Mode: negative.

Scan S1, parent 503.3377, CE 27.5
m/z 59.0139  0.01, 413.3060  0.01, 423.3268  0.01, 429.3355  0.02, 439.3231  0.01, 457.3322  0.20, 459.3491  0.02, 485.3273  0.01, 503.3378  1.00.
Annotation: Assigned ions: 459.3491 C29H47O4-, 457.3322 C29H45O4-. Composition C30H47O6-; not identified further. Confidence 0.98.

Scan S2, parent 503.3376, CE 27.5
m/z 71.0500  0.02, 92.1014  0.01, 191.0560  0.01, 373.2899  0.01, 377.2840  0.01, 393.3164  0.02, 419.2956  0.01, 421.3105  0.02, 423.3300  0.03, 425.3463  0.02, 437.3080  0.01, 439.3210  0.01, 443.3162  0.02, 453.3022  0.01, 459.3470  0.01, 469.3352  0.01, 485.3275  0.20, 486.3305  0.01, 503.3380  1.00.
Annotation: Fragments: 485.3275 C30H45O5-, 443.3162 C28H43O4-, 421.3105 C29H41O2-, 393.3164 C28H41O-, 191.0560 C7H11O6-, 71.0500 C4H7O-. Composition C30H47O6-; not identified further. Likely class: Prenol lipids. Confidence 1.00.

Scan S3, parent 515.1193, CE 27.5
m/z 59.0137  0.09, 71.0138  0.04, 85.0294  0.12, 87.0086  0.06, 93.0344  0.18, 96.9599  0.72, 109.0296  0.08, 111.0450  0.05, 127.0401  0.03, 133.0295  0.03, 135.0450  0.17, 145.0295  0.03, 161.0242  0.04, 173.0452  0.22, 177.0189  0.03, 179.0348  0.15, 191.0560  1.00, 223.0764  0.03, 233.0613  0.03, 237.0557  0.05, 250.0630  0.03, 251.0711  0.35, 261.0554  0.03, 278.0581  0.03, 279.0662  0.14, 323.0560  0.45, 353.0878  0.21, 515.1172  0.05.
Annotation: Assigned ions: 323.0560 C18H11O6-, 191.0560 C7H11O6-. Composition C25H23O12-; not identified further. Confidence 0.99.

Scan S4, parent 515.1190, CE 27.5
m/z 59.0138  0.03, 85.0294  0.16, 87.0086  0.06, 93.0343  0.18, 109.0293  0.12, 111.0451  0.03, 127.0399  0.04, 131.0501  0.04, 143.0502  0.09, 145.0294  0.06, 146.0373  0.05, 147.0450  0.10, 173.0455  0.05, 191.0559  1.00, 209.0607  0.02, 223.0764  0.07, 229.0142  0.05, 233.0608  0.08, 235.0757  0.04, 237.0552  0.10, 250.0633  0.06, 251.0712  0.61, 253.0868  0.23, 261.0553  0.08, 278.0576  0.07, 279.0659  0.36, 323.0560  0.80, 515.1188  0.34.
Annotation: Main product ions: 323.0560 C18H11O6-, 191.0559 C7H11O6-. Likely formula C25H24O12 ([M-H]-, ion C25H23O12-). Confidence 0.99.

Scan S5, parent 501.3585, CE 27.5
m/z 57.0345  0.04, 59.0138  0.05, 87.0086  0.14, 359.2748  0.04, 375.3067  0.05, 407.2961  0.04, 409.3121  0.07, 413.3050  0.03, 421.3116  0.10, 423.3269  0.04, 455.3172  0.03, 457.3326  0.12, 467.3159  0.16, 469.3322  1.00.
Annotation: Fragments: 469.3322 C30H45O4-, 467.3159 C30H43O4-, 87.0086 C3H3O3-. Composition C31H49O5-; not identified further. Likely class: Prenol lipids. Confidence 1.00.

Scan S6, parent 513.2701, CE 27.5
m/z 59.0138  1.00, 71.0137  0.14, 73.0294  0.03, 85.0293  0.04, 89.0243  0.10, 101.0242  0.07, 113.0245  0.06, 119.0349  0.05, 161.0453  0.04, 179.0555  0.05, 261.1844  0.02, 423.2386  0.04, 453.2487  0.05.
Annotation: Fragments: 71.0137 C3H3O2-, 59.0138 C2H3O2-. Composition C26H41O10-; not identified further. Confidence 0.95.

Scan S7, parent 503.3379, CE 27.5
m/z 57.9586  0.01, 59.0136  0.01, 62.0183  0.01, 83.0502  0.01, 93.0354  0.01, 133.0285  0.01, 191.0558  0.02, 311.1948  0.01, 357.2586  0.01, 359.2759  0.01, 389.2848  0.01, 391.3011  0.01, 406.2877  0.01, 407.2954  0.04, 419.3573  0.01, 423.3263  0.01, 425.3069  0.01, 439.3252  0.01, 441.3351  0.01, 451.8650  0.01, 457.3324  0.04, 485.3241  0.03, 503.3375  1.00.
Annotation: Main product ions: 457.3324 C29H45O4-, 425.3069 C28H41O3-, 423.3263 C29H43O2-, 407.2954 C28H39O2-, 357.2586 C27H33-, 191.0558 C7H11O6-. Composition C30H47O6-; not identified further. Confidence 0.99.

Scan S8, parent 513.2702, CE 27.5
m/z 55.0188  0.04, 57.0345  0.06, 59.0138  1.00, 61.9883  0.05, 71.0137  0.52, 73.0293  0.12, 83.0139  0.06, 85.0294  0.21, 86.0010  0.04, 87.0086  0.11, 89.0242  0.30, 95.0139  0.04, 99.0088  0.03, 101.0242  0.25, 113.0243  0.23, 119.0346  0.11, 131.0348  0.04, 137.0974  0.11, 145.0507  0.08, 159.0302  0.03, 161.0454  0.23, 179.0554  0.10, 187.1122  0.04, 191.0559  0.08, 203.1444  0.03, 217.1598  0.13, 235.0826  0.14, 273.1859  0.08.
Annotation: Peaks explained: 89.0242 C3H5O3-, 71.0137 C3H3O2-, 59.0138 C2H3O2-. Likely formula C26H42O10 ([M-H]-, ion C26H41O10-). Likely class: Prenol lipids. Confidence 0.96.

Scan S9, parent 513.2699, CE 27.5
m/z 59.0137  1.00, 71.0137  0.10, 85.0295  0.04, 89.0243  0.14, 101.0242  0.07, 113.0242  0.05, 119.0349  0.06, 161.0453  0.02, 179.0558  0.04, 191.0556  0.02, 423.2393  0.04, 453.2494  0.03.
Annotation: Fragments: 101.0242 C4H5O3-, 89.0243 C3H5O3-, 71.0137 C3H3O2-, 59.0137 C2H3O2-. Composition C26H41O10-; not identified further. Confidence 0.95.

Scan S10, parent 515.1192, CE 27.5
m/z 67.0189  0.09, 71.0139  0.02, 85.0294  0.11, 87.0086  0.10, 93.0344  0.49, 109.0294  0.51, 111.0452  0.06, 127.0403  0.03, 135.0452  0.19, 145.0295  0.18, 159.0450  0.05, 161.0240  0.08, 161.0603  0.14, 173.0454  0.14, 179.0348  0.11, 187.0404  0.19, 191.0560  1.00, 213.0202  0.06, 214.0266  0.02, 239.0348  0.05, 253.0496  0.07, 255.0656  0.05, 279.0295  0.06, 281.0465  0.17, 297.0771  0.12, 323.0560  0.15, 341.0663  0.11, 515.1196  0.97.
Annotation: Fragment formulas: 191.0560 C7H11O6-, 187.0404 C11H7O3-, 145.0295 C9H5O2-, 135.0452 C8H7O2-, 109.0294 C6H5O2-, 93.0344 C6H5O-. Likely formula C25H24O12 ([M-H]-, ion C25H23O12-). Confidence 1.00.

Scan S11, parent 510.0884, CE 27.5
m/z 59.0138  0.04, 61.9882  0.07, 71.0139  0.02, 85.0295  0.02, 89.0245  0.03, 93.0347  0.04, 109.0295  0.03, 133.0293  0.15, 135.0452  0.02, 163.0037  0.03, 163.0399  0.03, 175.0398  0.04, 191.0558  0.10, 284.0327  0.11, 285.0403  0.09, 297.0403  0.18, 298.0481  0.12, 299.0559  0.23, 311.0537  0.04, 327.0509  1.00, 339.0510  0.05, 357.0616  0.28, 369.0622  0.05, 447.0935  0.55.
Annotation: Fragment formulas: 357.0616 C18H13O8-, 327.0509 C17H11O7-, 299.0559 C16H11O6-, 297.0403 C16H9O6-. Ion formula probably C21H20NO14-. Confidence 0.68.

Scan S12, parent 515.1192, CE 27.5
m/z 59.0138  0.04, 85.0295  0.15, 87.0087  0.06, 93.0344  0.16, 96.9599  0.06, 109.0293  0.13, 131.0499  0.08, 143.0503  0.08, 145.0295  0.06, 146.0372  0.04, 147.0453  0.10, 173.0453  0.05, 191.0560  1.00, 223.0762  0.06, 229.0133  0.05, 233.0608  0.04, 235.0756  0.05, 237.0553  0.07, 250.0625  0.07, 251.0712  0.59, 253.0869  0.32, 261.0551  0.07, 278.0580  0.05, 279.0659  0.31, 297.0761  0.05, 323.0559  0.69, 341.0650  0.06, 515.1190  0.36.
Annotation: Fragments: 323.0559 C18H11O6-, 279.0659 C17H11O4-, 253.0869 C16H13O3-, 251.0712 C16H11O3-, 191.0560 C7H11O6-, 93.0344 C6H5O-. Likely formula C25H24O12 ([M-H]-, ion C25H23O12-). Confidence 0.99.

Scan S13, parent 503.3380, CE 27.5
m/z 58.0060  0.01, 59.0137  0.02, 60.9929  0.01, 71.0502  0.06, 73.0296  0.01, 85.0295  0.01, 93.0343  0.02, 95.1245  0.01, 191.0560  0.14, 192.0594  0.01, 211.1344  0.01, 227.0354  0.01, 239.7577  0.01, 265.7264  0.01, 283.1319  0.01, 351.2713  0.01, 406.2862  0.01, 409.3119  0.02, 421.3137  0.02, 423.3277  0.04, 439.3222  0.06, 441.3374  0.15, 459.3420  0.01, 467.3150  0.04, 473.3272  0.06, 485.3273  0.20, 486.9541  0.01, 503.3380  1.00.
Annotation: Main product ions: 485.3273 C30H45O5-, 473.3272 C29H45O5-, 441.3374 C29H45O3-, 439.3222 C29H43O3-, 191.0560 C7H11O6-, 71.0502 C4H7O-. Composition C30H47O6-; not identified further. Likely class: Prenol lipids. Confidence 0.98.

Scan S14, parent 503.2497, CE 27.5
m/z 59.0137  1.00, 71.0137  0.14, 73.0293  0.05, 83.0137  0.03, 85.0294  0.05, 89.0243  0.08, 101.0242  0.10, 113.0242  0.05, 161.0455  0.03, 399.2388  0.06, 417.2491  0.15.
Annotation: Fragment formulas: 417.2491 C21H37O8-, 399.2388 C21H35O7-, 101.0242 C4H5O3-, 89.0243 C3H5O3-, 71.0137 C3H3O2-, 59.0137 C2H3O2-. Likely formula C24H40O11 ([M-H]-, ion C24H39O11-). Likely class: Prenol lipids. Confidence 0.95.

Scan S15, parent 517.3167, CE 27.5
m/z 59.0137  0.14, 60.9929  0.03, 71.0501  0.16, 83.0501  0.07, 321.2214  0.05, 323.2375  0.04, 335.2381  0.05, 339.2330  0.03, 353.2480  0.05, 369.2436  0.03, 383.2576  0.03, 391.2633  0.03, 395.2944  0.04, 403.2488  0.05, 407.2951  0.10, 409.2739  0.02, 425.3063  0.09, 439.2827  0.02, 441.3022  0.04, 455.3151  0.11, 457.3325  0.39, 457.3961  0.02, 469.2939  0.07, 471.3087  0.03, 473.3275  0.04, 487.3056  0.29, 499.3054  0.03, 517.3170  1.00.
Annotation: Assigned ions: 487.3056 C29H43O6-, 455.3151 C29H43O4-, 425.3063 C28H41O3-, 407.2951 C28H39O2-, 71.0501 C4H7O-, 59.0137 C2H3O2-. Composition C30H45O7-; not identified further. Confidence 0.99.

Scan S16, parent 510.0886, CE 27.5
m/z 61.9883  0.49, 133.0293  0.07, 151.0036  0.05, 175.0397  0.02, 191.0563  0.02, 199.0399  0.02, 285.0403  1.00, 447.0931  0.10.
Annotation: Peaks explained: 285.0403 C15H9O6-, 133.0293 C8H5O2-. Precursor ion composition C21H20NO14-; no structure assigned.

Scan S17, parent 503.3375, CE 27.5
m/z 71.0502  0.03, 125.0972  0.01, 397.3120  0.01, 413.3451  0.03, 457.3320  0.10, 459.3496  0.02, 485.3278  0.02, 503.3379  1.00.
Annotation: Assigned ions: 485.3278 C30H45O5-, 457.3320 C29H45O4-, 71.0502 C4H7O-. Composition C30H47O6-; not identified further. Confidence 0.98.

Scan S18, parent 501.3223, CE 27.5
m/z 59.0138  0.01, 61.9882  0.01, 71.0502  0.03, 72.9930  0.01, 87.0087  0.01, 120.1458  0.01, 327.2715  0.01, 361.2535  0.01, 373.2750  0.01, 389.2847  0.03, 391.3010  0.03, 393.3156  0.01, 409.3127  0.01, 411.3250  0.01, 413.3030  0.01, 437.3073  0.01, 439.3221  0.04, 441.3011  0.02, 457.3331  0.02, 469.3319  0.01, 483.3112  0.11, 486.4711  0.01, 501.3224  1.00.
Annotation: Composition C30H45O6-; not identified further. Confidence 0.99.

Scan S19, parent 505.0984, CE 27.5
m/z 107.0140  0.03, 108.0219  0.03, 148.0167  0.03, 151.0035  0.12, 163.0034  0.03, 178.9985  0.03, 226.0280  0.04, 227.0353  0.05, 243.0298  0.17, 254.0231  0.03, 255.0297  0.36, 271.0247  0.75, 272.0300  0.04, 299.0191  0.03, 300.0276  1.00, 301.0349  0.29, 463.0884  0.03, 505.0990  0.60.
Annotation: [M-H]- of Quercetin-3-O-glucosyl-6''-acetate (C23H22O13); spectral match. c1c(-c2oc3cc(O)cc(O)c3c(=O)c2OC2OC(COC(C)=O)C(O)C(O)C2O)ccc(O)c1O Regioisomers cannot be ruled out by MS2. Compound class: Phenylpropanoids and polyketides / Flavonoids. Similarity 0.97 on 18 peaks.

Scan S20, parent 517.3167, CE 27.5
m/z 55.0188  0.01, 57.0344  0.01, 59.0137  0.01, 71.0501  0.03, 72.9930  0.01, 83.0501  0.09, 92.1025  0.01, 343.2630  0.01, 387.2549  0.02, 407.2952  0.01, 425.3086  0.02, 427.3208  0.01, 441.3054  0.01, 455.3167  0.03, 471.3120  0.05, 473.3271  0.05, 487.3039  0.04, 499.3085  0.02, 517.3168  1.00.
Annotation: Fragments: 473.3271 C29H45O5-, 471.3120 C29H43O5-, 83.0501 C5H7O-. Composition C30H45O7-; not identified further. Confidence 1.00.

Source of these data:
Species named by the depositors: Nerium oleander
Instrument: Q Exactive
Data set: Reference metabolome of Nerium oleander, several tissues, redundant spectra removed
